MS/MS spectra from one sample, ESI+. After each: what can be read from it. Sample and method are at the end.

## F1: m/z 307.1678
> 124.0771 170 C7H10NO+
> 136.0771 684 C8H10NO+
> 137.0810 74
> 138.0930 423 C8H12NO+
> 139.0980 42
> 152.0729 78 C8H10NO2+
> 164.0723 1000 C9H10NO2+
> 165.0735 87
> 166.0882 72 C9H12NO2+
Call: The ion is C16H23N2O4+. Confidence 0.99. tR 3.9 min.

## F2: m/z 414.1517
> 172.0989 54 C8H14NO3+
> 221.1096 1000 C15H13N2+
> 222.1127 149
> 247.1259 138 C17H15N2+
> 269.0767 67 C15H13N2OS+
> 366.1841 163 C21H24N3O3+ (loss of OS)
> 414.1509 82 C21H24N3O4S+ precursor
Call: Likely formula C21H23N3O4S ([M+H]+, ion C21H24N3O4S+). Class: Benzothiazepines. Confidence 0.96. tR 4.0 min.
Possible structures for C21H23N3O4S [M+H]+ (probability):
O=C(O)COCCN1CCN(C2=Nc3ccccc3S(=O)c3ccccc32)CC1 (in silico) 0.20
not listed 0.80

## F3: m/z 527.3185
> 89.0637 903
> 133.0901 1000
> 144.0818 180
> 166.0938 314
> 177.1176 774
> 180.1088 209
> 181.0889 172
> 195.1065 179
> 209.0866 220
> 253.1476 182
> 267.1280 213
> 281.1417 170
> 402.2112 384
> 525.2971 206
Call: No confident match or formula. tR 4.5 min.

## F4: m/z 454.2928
> 99.0447 95 C5H7O2+
> 109.1018 97 C8H13+
> 123.0427 173
> 123.0805 122
> 165.0911 106
> 181.0816 94
> 183.0639 129
> 193.0842 89
> 209.0794 199
> 223.0926 136
> 265.1416 100
> 282.2824 101 C18H36NO+
> 313.2744 1000 C19H37O3+
> 314.2793 227
Call: Level 3: LPE 16:0 | C21H44NO7P | [M+H]+. tR 6.8 min.

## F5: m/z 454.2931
> 98.9852 137 H4O4P+
> 123.0440 62
> 123.0820 68
> 137.0582 58
> 155.0122 339 C3H8O5P+
> 173.0224 57 C3H10O6P+
> 177.0888 48
> 181.0845 55
> 193.0848 47
> 209.0782 97
> 282.2806 161 C18H36NO+
> 313.2744 1000 C19H37O3+
> 314.2747 204
> 315.2803 51
Call: LPE 16:0, C21H44NO7P, [M+H]+; lysophosphatidylethanolamine by its class-specific fragments. tR 6.9 min.

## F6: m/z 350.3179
> 95.0616 1000 C5H7N2+
> 95.0858 67 C7H11+
> 96.0637 94
> 109.1024 45 C8H13+
> 112.0878 670 C5H10N3+
> 123.0407 66
> 123.0817 51
> 263.1574 46
> 293.1389 63
> 350.3161 400 C21H40N3O+ precursor
Call: Likely formula C21H39N3O ([M+H]+, ion C21H40N3O+). Class: Fatty Acyls. Confidence 0.96. tR 7.0 min.

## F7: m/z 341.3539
> 86.0977 1000 C5H12N+
> 87.1007 76
> 95.0855 96 C7H11+
> 103.1238 75 C5H15N2+
> 109.1027 56 C8H13+
> 123.0809 62
> 123.1180 58 C9H15+
> 183.0641 43
> 209.0806 78
> 239.2388 73 C16H31O+
> 256.2649 166 C16H34NO+ (loss of C5H11N)
> 324.3274 635 C21H42NO+ (loss of NH3)
> 325.3306 97
> 341.3535 632 C21H45N2O+ precursor
Call: Likely formula C21H44N2O ([M+H]+, ion C21H45N2O+). Class: Fatty Acyls. Confidence 0.94. tR 7.1 min.
Possible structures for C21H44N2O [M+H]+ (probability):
N-(5-aminopentyl)hexadecanamide, CCCCCCCCCCCCCCCC(=O)NCCCCCN (in silico) 0.11
not listed 0.89

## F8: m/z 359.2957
> 81.0711 379 C6H9+
> 93.0707 340 C7H9+
> 95.0867 431 C7H11+
> 107.0868 594 C8H11+
> 109.1027 476 C8H13+
> 121.1023 789 C9H13+
> 123.0812 330
> 133.1017 334 C10H13+
> 135.1180 1000 C10H15+
> 147.1187 364 C11H15+
> 149.1334 987 C11H17+
> 163.1490 504 C12H19+
> 177.1282 283 C12H17O+
> 359.2961 434 C24H39O2+ precursor
Call: The ion is C24H39O2+. Class: Steroids and steroid derivatives. Confidence 1.00. tR 7.4 min.

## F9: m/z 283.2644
> 69.0712 458 C5H9+
> 79.0556 364 C6H7+
> 81.0714 626 C6H9+
> 83.0868 767 C6H11+
> 93.0710 963 C7H9+
> 95.0865 949 C7H11+
> 97.0660 628 C6H9O+
> 97.1024 568 C7H13+
> 107.0866 1000 C8H11+
> 109.1026 561 C8H13+
> 121.1024 995 C9H13+
> 135.1176 934 C10H15+
> 149.1340 704 C11H17+
> 163.1492 390
Call: The ion is C18H35O2+. Class: Fatty Acyls. Confidence 1.00. tR 7.6 min.

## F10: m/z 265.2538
> 79.0550 327 C6H7+
> 81.0715 451 C6H9+
> 83.0866 514 C6H11+
> 93.0710 652 C7H9+
> 95.0866 1000 C7H11+
> 97.0650 370 C6H9O+
> 97.1016 362 C7H13+
> 107.0870 553 C8H11+
> 109.1022 470 C8H13+
> 121.1020 520 C9H13+
> 123.1183 296 C9H15+
> 135.1181 940 C10H15+
> 149.1328 244 C11H17+
> 247.2436 345 C18H31+ (loss of H2O)
Call: The ion is C18H33O+. Confidence 1.00. tR 7.6 min.

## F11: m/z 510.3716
> 109.1023 145 C8H13+
> 121.1022 109 C9H13+
> 133.1024 108 C10H13+
> 135.1178 230 C10H15+
> 142.0275 1000 C2H9NO4P+
> 147.1179 471 C11H15+
> 149.1334 169 C11H17+
> 161.1334 430 C12H17+
> 175.1496 225 C13H19+
> 215.1799 131 C16H23+
> 243.2121 106 C18H27+
> 259.2428 105 C19H31+
> 369.3525 955 C27H45+ from *C1CCC2(C)C(=CCC3C2CCC2(C)C(C(C)CCCC(C)C)CCC32)C1
> 370.3554 340
Call: [M+H]+ of C29H52NO4P; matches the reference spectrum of CC(C)CCCC(C)C1CCC2C3CC=C4CC(OP(=O)(O)OCCN)CCC4(C)C3CCC12C. tR 8.2 min.

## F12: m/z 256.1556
> 95.0871 111 C7H11+
> 97.0650 262 C6H9O+
> 99.0453 132 C5H7O2+
> 105.0706 96 C8H9+
> 109.1028 223 C8H13+
> 111.0839 102
> 119.0860 137 C9H11+
> 121.1021 100 C9H13+
> 122.0733 96
> 123.0821 310
> 137.0973 1000 C9H13O+
> 139.0774 371 C8H11O2+
> 161.0979 108 C11H13O+ (loss of C2H9NO3)
> 179.1082 151 C11H15O2+ (loss of C2H7NO2)
Call: The ion is C13H22NO4+. Confidence 0.97. tR 9.3 min.

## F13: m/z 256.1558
> 67.0555 91 C5H7+
> 95.0863 145 C7H11+
> 97.0648 183 C6H9O+
> 98.0638 109
> 99.0451 100 C5H7O2+
> 107.0858 182 C8H11+
> 109.1024 194 C8H13+
> 121.1013 92 C9H13+
> 122.0738 104 C8H10O+•
> 123.0811 342
> 137.0974 1000 C9H13O+
> 139.0755 178
> 161.0985 103 C11H13O+ (loss of C2H9NO3)
> 179.1049 154
Call: The ion is C13H22NO4+. Confidence 0.97. tR 9.6 min.

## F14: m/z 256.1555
> 95.0881 180
> 97.0655 90 C6H9O+
> 107.0864 124 C8H11+
> 109.0655 139 C7H9O+
> 109.1022 317 C8H13+
> 111.0818 147 C7H11O+
> 119.0866 116 C9H11+
> 122.0741 201 C8H10O+•
> 123.0816 200
> 137.0974 1000 C9H13O+
> 138.1024 91
> 139.0765 420 C8H11O2+
> 139.1138 95 C9H15O+
> 179.1071 278 C11H15O2+ (loss of C2H7NO2)
Call: The ion is C13H22NO4+. Confidence 0.97. tR 9.9 min.

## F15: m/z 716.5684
> 123.0429 58
> 209.0801 47
> 252.2700 214 C17H34N+
> 255.1219 45
> 264.2700 1000 C18H34N+
> 265.2726 176
> 282.2813 116 C18H36NO+
> 506.4948 85 C33H64NO2+
> 518.4940 278
> 519.4978 91
> 520.5099 67 C34H66NO2+
> 536.5057 165 C34H66NO3+
> 537.5096 73
> 698.5578 67
Call: Likely formula C40H77NO9 ([M+H]+, ion C40H78NO9+). Class: Sphingolipids. Confidence 0.98. tR 10.1 min.

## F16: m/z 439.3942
> 95.0870 491 C7H11+
> 107.0867 889 C8H11+
> 109.1024 1000 C8H13+
> 121.1024 700 C9H13+
> 123.0813 478
> 123.1180 880 C9H15+
> 133.1027 743 C10H13+
> 135.1176 673 C10H15+
> 147.1179 827 C11H15+
> 149.1337 915 C11H17+
> 161.1335 747 C12H17+
> 163.1487 619 C12H19+
> 175.1480 550
> 189.1647 510 C14H21+
Call: Ion formula probably C31H51O+. Confidence 0.82. tR 10.2 min.

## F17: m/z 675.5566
> 135.1176 51 C10H15+
> 149.1342 62 C11H17+
> 163.1495 55 C12H19+
> 215.1817 56 C16H23+
> 221.1554 49 C14H21O2+
> 247.1712 64 C16H23O2+
> 247.2427 70 C18H31+
> 261.1862 56 C17H25O2+
> 265.2538 102 C18H33O+
> 275.2023 66 C18H27O2+
> 283.2645 106 C18H35O2+
> 339.2703 120 C24H35O+
> 357.2802 1000 C24H37O2+
> 358.2837 279
Call: The ion is C42H75O6+. Class: Steroids and steroid derivatives. Confidence 0.90. tR 10.2 min.

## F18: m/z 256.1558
> 91.0548 63 C7H7+
> 95.0869 150 C7H11+
> 97.0662 84 C6H9O+
> 99.0455 97 C5H7O2+
> 109.0650 74 C7H9O+
> 109.1015 241 C8H13+
> 119.0870 67 C9H11+
> 122.0736 116 C8H10O+•
> 123.0817 207
> 137.0974 1000 C9H13O+
> 138.1017 120
> 139.0767 266 C8H11O2+
> 179.1073 117 C11H15O2+ (loss of C2H7NO2)
> 256.1580 58 C13H22NO4+ precursor
Call: The ion is C13H22NO4+. Confidence 0.97. tR 10.3 min.

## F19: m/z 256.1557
> 95.0876 97
> 97.0651 127 C6H9O+
> 98.0624 69
> 107.0865 71 C8H11+
> 109.0664 81 C7H9O+
> 109.1021 234 C8H13+
> 119.0859 78 C9H11+
> 121.1027 71 C9H13+
> 122.0734 98
> 123.0818 270
> 137.0975 1000 C9H13O+
> 138.0995 111
> 139.0766 268 C8H11O2+
> 179.1081 148 C11H15O2+ (loss of C2H7NO2)
Call: The ion is C13H22NO4+. Confidence 0.97. tR 10.3 min.

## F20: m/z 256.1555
> 95.0867 215 C7H11+
> 97.0653 145 C6H9O+
> 98.0632 76
> 107.0864 64 C8H11+
> 109.1017 282 C8H13+
> 111.0825 58
> 121.1019 98 C9H13+
> 122.0730 121 C8H10O+•
> 123.0816 258
> 137.0970 1000 C9H13O+
> 138.0991 98
> 139.0764 328 C8H11O2+
> 149.0974 73 C10H13O+
> 179.1082 113 C11H15O2+ (loss of C2H7NO2)
Call: The ion is C13H22NO4+. Confidence 0.97. tR 10.4 min.

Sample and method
Species named by the depositors: Homo sapiens
Instrument: maXis
Method: C18 RP-UHPLC, positive polarity, Bruker maXis Impact
Extract: ethanol
Project: CIAO C18-LC-MS/MS Positive Polarity
Tags: fecal, plasma, food
Accession: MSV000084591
